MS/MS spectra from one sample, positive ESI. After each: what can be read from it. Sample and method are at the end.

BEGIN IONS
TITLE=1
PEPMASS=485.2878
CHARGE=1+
155.0103 5 C3H8O5P+
247.0574 3
313.2741 100 C19H37O3+
314.2773 22
393.2324 4
449.2632 12
467.2771 9
END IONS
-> Lipid LPG 16:0 (C22H45O9P, [M+H]+), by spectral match. (lysophosphatidylglycerol). Retention time: 486 s.

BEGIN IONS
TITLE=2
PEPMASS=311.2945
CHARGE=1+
81.0716 4
83.0872 6
95.0871 7
97.0656 3 C6H9O+
97.1025 8
109.1015 4 C8H13+
111.1175 8 C8H15+
121.1016 10 C9H13+
123.1174 4 C9H15+
125.1329 4 C9H17+
135.1169 9 C10H15+
139.1121 4 C9H15O+
149.1325 10 C11H17+
151.1483 3 C11H19+
163.1495 5 C12H19+
177.1650 3
191.1794 3
247.2421 37 C18H31+
248.2451 6
265.2529 53 C18H33O+
266.2556 10
311.2944 100 C20H39O2+ (precursor)
END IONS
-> Likely formula C20H38O2 ([M+H]+, ion C20H39O2+). Class: Fatty Acyls. Retention time: 623 s.

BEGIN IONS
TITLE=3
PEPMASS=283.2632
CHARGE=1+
83.0872 15
85.1023 19 C6H13+
97.1020 16 C7H13+
121.1015 14 C9H13+
125.0965 16 C8H13O+
135.1171 19 C10H15+
139.1122 18 C9H15O+
149.1329 20 C11H17+
153.1277 20 C10H17O+
157.1222 12 C9H17O2+
163.1481 15
167.1437 14 C11H19O+
171.1380 12 C10H19O2+
177.1645 12
181.1592 15 C12H21O+
185.1542 15 C11H21O2+
199.1696 13 C12H23O2+
247.2418 67 C18H31+
248.2454 14
265.2527 100 C18H33O+
266.2559 21
283.2630 40 C18H35O2+ (precursor)
END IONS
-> Composition C18H35O2+; not identified further. Retention time: 510 s.

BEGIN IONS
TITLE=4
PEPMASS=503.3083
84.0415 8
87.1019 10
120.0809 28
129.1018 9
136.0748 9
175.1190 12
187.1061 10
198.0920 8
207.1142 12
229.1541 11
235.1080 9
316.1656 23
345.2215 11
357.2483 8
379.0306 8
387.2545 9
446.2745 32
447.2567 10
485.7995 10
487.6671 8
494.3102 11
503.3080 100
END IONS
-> Not annotated. Retention time: 218 s.

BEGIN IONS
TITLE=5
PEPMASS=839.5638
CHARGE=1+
355.2618 11 C22H36NaO2+
356.2663 21
373.2792 9
374.2810 20
375.2688 4 C27H35O+
426.3205 9
427.3233 19 C28H43O3+
430.2653 5
431.1939 5 C20H31O10+
431.2371 8
431.2774 100 C24H40NaO5+
432.2807 31
433.2794 5
447.2433 8
449.2919 5 C26H41O6+
818.5812 5
819.5756 10
835.6451 4
837.0416 4
837.4314 5
837.5583 8
839.5630 56
END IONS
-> Composition C48H80NaO10+; not identified further. Retention time: 343 s.

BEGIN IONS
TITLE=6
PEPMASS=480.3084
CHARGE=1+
155.0104 2
198.0528 3
308.2940 10
339.2882 79
340.2921 14
341.2985 3
419.2587 5 C21H40O6P+
462.2987 24 C23H45NO6P+
463.2991 4
480.3085 100 C23H47NO7P+ (precursor)
END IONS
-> Lipid: LPE 18:1 (C23H46NO7P, [M+H]+). Retention time: 465 s.

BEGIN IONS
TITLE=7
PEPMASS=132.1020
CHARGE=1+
85.0261 10
86.0967 69 C5H12N+
90.9055 6
90.9516 8
98.9813 9
104.0074 6
118.9082 9
119.0252 11
132.1017 100 C6H14NO2+ (precursor)
END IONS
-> Likely formula C6H13NO2 ([M+H]+, ion C6H14NO2+). Class: Carboxylic acids and derivatives. Retention time: 183 s.
Structure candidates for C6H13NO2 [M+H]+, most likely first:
- Isoleucine, CCC(C)C(N)C(=O)O, p=0.16
- Leucine, CC(C)CC(N)C(=O)O, p=0.05
- other, p=0.79

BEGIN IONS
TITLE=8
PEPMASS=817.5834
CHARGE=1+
129.0669 8
133.1017 11 C10H13+
195.1374 10
233.1939 8
250.9587 9
319.1940 8
333.0958 11
355.2636 52 C24H35O2+
356.2631 16
373.2279 16
373.2746 100 C24H37O3+
374.2703 17
375.2852 14
392.2748 13
433.1045 8
465.2497 8 C25H37O8+
486.1252 9
702.0529 9
708.9952 10
776.0338 10
798.4070 9
815.3807 9
END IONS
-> Composition C48H81O10+; not identified further. Retention time: 306 s.

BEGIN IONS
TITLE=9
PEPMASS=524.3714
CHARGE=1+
125.0011 4 C2H6O4P+
184.0736 100 C5H15NO4P+
185.0761 5
341.3036 9
524.3721 83 C26H55NO7P+ (precursor)
END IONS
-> Composition C26H55NO7P+; not identified further. Class: Glycerophospholipids. Retention time: 498 s.

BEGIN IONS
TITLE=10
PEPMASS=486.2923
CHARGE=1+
86.0969 6 C5H12N+
157.0978 10 C7H13N2O2+
157.1349 11 C8H17N2O+
158.0961 3
185.0933 15 C8H13N2O3+
185.1282 17 C9H17N2O2+
186.1300 4
215.1392 100 C10H19N2O3+
216.1425 9
272.1602 5
284.1602 6 C13H22N3O4+
302.1716 37 C13H24N3O5+
303.1727 5
468.2788 9
469.2873 3
486.2935 93 C22H40N5O7+ (precursor)
END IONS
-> Likely formula C22H39N5O7 ([M+H]+, ion C22H40N5O7+). Class: Polypeptides. Retention time: 144 s.
Structure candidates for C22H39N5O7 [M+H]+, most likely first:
- CC(C)CC(N)C(=O)NC(C)C(=O)NC(CO)C(=O)N1CCCC1C(=O)NC(C(=O)O)C(C)C (in silico), p=0.09
- CC(C)CC(NC(=O)C(C)N)C(=O)NC(CO)C(=O)N1CCCC1C(=O)NC(C(=O)O)C(C)C (in silico), p=0.03
- other, p=0.88

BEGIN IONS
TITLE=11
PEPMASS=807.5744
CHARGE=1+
86.0980 3
357.0837 4
357.2769 9 C22H38NaO2+
395.9250 3
413.2671 32 C24H38NaO4+
414.2207 3
414.2692 20
415.2055 5
415.2849 100
416.2849 31
417.2826 7 C20H42NaO7+
433.2928 15 C24H42NaO5+
447.2332 4
497.2976 4
511.0764 3
592.2516 3
595.3008 3
608.4194 4
608.9223 4
673.8727 5
779.8090 3
807.5760 22 C48H80NaO8+ (precursor)
END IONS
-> Composition C48H80NaO8+; not identified further. Class: Steroids and steroid derivatives. Retention time: 408 s.

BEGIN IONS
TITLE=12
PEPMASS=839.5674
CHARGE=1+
337.2499 4
355.2642 12 C24H35O2+
356.2691 5
373.2680 4
373.2908 4 C28H37+
429.2480 6
431.2775 100 C24H40NaO5+
432.2817 30
433.2909 4 C33H37+
632.4072 9
632.9136 5
633.4090 4
836.5460 8
837.5538 3
838.0609 3
839.5640 12 C48H80NaO10+ (precursor)
END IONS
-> Composition C48H80NaO10+; not identified further. Class: Steroids and steroid derivatives. Retention time: 304 s.

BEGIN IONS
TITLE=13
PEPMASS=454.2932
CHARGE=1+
216.0647 4
282.2790 9 C18H36NO+
313.2739 100 C19H37O3+
314.2788 15
393.2365 9
436.2833 25 C21H43NO6P+
437.2878 6
454.2938 98 C21H45NO7P+ (precursor)
END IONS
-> Fragments are those of a lysophosphatidylethanolamine. Mass fits LPE 16:0, C21H44NO7P, as [M+H]+. Retention time: 451 s.

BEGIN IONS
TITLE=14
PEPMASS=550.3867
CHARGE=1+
86.0925 2
104.1068 14 C5H14NO+
124.9998 7 C2H6O4P+
184.0733 67 C5H15NO4P+
185.0741 4
197.9836 2
250.9065 2
261.1600 3
303.9843 3
321.9048 3
357.1261 3
401.3611 3
404.7783 3
461.2663 3
464.0291 3
466.3302 3 C23H49NO6P+
479.2535 3
502.2816 2
527.9906 4
533.3843 6
548.2924 5
550.3857 100 C28H57NO7P+ (precursor)
END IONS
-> [M+H]+ of LPC 20:1, C28H56NO7P (rule-based lipid annotation). Retention time: 520 s.

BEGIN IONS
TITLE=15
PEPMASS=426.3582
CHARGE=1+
85.0296 13 C4H5O2+
144.1018 1 C7H14NO2+
265.2574 1
283.1910 1 C16H27O4+
367.2859 3 C22H39O4+
426.3582 100 C25H48NO4+ (precursor)
END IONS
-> CAR 18:1, C25H47NO4, [M+H]+ (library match). The chain is known only by its carbons and double bonds. Class: acylcarnitine. Retention time: 489 s.

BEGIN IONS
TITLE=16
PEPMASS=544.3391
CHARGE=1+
104.1067 32 C5H14NO+
116.0715 10 C5H10NO2+
120.0831 8
124.9988 9
147.9989 5
184.0734 84 C5H15NO4P+
185.0786 6
260.8525 5
264.9627 5
333.7018 6
345.3111 6
372.6720 8
411.4965 6
451.4947 7
471.1822 6
478.6536 6
498.4955 12
507.5098 6
519.0223 6
526.5055 9
527.3270 11
544.3417 100 C28H51NO7P+ (precursor)
END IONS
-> lysophosphatidylcholine; LPC 20:4; C28H50NO7P; [M+H]+. Retention time: 440 s.

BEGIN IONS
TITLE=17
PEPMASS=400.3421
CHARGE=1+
85.0297 20
86.0317 1
101.0984 2
117.9629 2
125.0328 2
126.0282 2
144.1014 3 C7H14NO2+
154.9505 1
188.9153 1
199.0742 6
235.9974 1
266.9894 2
299.1576 8
299.9562 2
300.1632 1
341.2695 11 C20H37O4+
357.1712 2
358.1786 2
359.1764 3
359.7303 1
394.7000 1
400.3420 100 C23H46NO4+ (precursor)
END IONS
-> CAR 16:0, C23H45NO4, [M+H]+; acylcarnitine by its class-specific fragments. Retention time: 477 s.

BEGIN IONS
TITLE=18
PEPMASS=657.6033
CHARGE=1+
247.2418 11 C18H31+
265.2531 16 C18H33O+
266.2562 3
311.2946 100 C20H39O2+
312.2978 16
329.3055 5 C20H41O3+
END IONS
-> Composition C40H81O6+; not identified further. Class: Fatty Acyls. Retention time: 625 s.

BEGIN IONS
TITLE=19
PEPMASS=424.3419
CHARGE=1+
81.0703 1 C6H9+
85.0296 25 C4H5O2+
86.0323 1
86.0960 1 C5H12N+
95.0841 1
111.0823 1
123.1062 1
127.1506 1
144.1041 3
145.1090 1
149.1341 1
175.1467 1
193.1561 1
207.1762 1
208.1067 1
256.1664 1
268.9666 1
335.1557 1
366.2618 1
373.0803 1
393.2899 1
424.3417 100 C25H46NO4+ (precursor)
END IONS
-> Composition C25H46NO4+; not identified further. Class: Fatty Acyls. Retention time: 455 s.

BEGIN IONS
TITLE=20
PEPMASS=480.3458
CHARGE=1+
83.0895 2
86.0966 8 C5H12N+
99.0962 1
104.1072 30 C5H14NO+
105.1100 2
125.0005 14 C2H6O4P+
166.0624 4 C5H13NO3P+
181.0269 4 C5H10O5P+
184.0737 24 C5H15NO4P+
185.0734 1
231.0683 2
240.1026 7
241.0963 2
251.9699 1
281.1212 1
307.2507 1
339.2896 8 C21H39O3+
395.2738 1 C23H40O3P+
414.8073 1
450.7180 2
462.2946 2
480.3456 100 C24H51NO6P+ (precursor)
END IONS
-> Likely formula C24H50NO6P ([M+H]+, ion C24H51NO6P+). Class: Glycerophospholipids. Retention time: 469 s.

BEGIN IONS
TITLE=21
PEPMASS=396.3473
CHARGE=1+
86.0981 49
132.1021 100 C6H14NO2+
133.1065 4
265.2529 4
350.3447 9
378.3354 6
396.3479 63 C24H46NO3+ (precursor)
END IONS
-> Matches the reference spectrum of FA 18:1 amide of leucine: C24H45NO3, ion [M+H]+. The chain is known only by its carbons and double bonds. (N-acyl amide). Retention time: 630 s.

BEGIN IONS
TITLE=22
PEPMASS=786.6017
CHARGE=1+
124.9989 9
184.0732 100 C5H15NO4P+
185.0791 4
262.2034 4
294.9638 3
317.8131 3
515.4468 3
591.6573 4
605.5529 5 C39H73O4+
641.5759 7
647.5524 4 C41H76O3P+
698.0761 4
707.7254 3
745.1254 3
754.2965 3
782.5931 4
782.6285 6
783.5024 4
783.5744 7
784.5743 4
786.6015 56 C44H85NO8P+ (precursor)
END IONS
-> Fragments are those of a phosphatidylcholine. Mass fits PC 36:2, C44H84NO8P, as [M+H]+. Retention time: 660 s.

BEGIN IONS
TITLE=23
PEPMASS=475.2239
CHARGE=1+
86.0989 5
155.0804 3
171.0778 14 C7H11N2O3+
183.1498 7 C10H19N2O+
187.1110 3
199.0780 4
199.1749 3
215.9878 3
219.0801 17 C8H15N2O3S+
229.1557 100 C11H21N2O3+
230.1577 10
301.1431 3
344.1291 5 C14H22N3O5S+
362.1625 4
475.2171 15
END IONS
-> Likely formula C20H34N4O7S ([M+H]+, ion C20H35N4O7S+). Retention time: 172 s.
Structure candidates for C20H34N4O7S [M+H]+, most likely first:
- CCC(C)C(NC(=O)C1CCCN1C(=O)C(CCSC)NC(=O)C(N)CC(=O)O)C(=O)O (in silico), p=0.09
- CSCCC(NC(=O)C(N)CC(=O)O)C(=O)N1CCCC1C(=O)NC(CC(C)C)C(=O)O (in silico), p=0.03
- other, p=0.88

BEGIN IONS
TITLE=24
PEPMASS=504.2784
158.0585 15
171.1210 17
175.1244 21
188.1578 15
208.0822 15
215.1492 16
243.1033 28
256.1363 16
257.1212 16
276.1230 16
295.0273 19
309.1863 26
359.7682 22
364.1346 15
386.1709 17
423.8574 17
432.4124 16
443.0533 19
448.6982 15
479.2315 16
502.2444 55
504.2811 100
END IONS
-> Unknown. Retention time: 115 s.

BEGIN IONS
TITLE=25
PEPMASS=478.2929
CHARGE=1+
83.0855 4 C6H11+
130.0716 5
149.0991 5
155.0779 5
228.8772 4
264.9824 5
269.2043 5
277.2107 4
306.2781 14
314.0482 5
336.8047 5
337.2733 65
338.2785 17
359.2882 5
417.2320 9
418.7565 4
460.2815 21
461.2884 6
464.0536 5
465.1953 4
476.2560 8
478.2960 100 C23H45NO7P+ (precursor)
END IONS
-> Level 3: LPE 18:2 | C23H44NO7P | [M+H]+. Double-bond position and branching are not determined. Retention time: 435 s.

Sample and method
Sample origin: Mus musculus
Instrument: maXis
Health: NASH, obesity, HCC
Method: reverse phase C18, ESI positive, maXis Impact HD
Treatment: high-fat diet
Antibiotics: none
Material: feces
Extract: ethanol-water (9:1)
Strain: C57Bl/6
Genotype: wild type
Time: 11 months
Study: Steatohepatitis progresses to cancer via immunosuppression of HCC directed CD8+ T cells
